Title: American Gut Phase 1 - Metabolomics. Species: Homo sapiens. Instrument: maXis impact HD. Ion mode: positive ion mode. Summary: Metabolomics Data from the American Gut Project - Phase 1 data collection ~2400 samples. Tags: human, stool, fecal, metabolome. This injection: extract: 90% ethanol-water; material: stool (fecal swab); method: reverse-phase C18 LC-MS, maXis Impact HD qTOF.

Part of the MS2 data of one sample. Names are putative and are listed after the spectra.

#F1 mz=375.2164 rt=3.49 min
119.0871,164 171.1154,114(C13H15+) 176.0810,139 177.0863,103 293.1897,224(C21H25O+ loss of CH6O4) 295.2076,108 311.1992,452(C21H27O2+ loss of CH2O2 + H2O) 312.2025,129 329.2112,716(C21H29O3+ loss of CH2O2) 330.2119,171 357.2054,999(C22H29O4+ loss of H2O) 358.2055,182 359.2235,189 375.2163,901(C22H31O5+ (precursor))
#F2 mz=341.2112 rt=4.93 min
119.0853,36(C9H11+) 121.0638,82(C8H9O+) 121.1025,43 145.0971,36 147.0806,327(C10H11O+) 148.0844,73 159.0817,46 173.0956,184(C12H13O+) 187.1120,76(C13H15O+) 267.1799,39 295.2070,92 317.1739,89 323.2078,38 341.2106,999(C22H29O3+ (precursor))
#F3 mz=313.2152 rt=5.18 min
81.0689,99(C6H9+) 85.0998,130 91.0537,221(C7H7+) 121.0634,931(C8H9O+) 131.0849,115(C10H11+) 145.1018,144 147.0793,153(C10H11O+) 161.1304,99 187.1140,104 193.1669,102 228.0326,110 295.2122,119 296.2093,137 313.2150,999(C21H29O2+ (precursor))
#F4 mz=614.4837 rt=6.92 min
85.1001,46(C6H13+) 87.0430,24(C4H7O2+) 89.0599,225(C4H9O2+) 117.0884,28 133.0857,173(C6H13O3+) 177.1137,63(C11H15NO+•) 221.1409,34(C13H19NO2+•) 271.2649,40 415.2507,33(C18H39O10+) 597.4581,272(C31H65O10+ loss of NH3) 598.4637,82 599.4624,22 611.3452,21 614.4833,999(C31H68NO10+ (precursor))
#F5 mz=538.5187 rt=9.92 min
252.2714,103 264.2678,999(C18H34N+) 265.2722,197 282.2816,167 283.2785,39 479.3305,46 502.4956,107(C34H64NO+ loss of 2 H2O) 520.5087,709(C34H66NO2+ loss of H2O) 521.5125,256 522.5129,51 538.5231,42(C34H68NO3+ (precursor))

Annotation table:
F1 (375.2164): The ion is C22H31O5+.
F2 (341.2112): The ion is C22H29O3+. Class: Steroids and steroid derivatives. (p = 0.99).
Ranked candidates: COc1ccc2c(c1)CCC1C2CCC2(C)C1CCC21CCC(=O)O1 as [M+H]+: 0.14; CC1CC2C3CCC4=CC(=O)C=CC4(C)C3C(O)CC2(C)C1C(=O)CO as [M+H-H2O]+: 0.05; C#CCC1(O)CCC2C3CCC4=CC(=O)C=CC4(C)C3C(O)CC21C as [M+H]+: 0.04; COc1ccc2c(c1)CCC1C2CCC2(C)C3CC(=O)OC(C3)CC12 as [M+H]+: 0.04; not listed: 0.73
F3 (313.2152): The ion is C21H29O2+.
Ranked candidates for C21H28O2 [M+H]+: Delta(1)-progesterone, CC(=O)C1CCC2C3CCC4=CC(=O)C=CC4(C)C3CCC12C: 0.24; 15beta-hydroxypregna-1,4,20-trien-3-one, C=CC1CC(O)C2C3CCC4=CC(=O)C=CC4(C)C3CCC12C: 0.09; CCCC12CCC3C(CCC4=CC(=O)C=CC43C)C1CCC2=O: 0.09; 18-hydroxypregna-1,4,20-trien-3-one, C=CC1CCC2C3CCC4=CC(=O)C=CC4(C)C3CCC12CO: 0.08; not listed: 0.50
F4 (614.4837): The ion is C31H68NO10+. Class: Organooxygen compounds. (p = 0.98)
F5 (538.5187): C34H67NO3, seen as [M+H]+: Cer 18:1;O2/16:0. Belongs to ceramide.
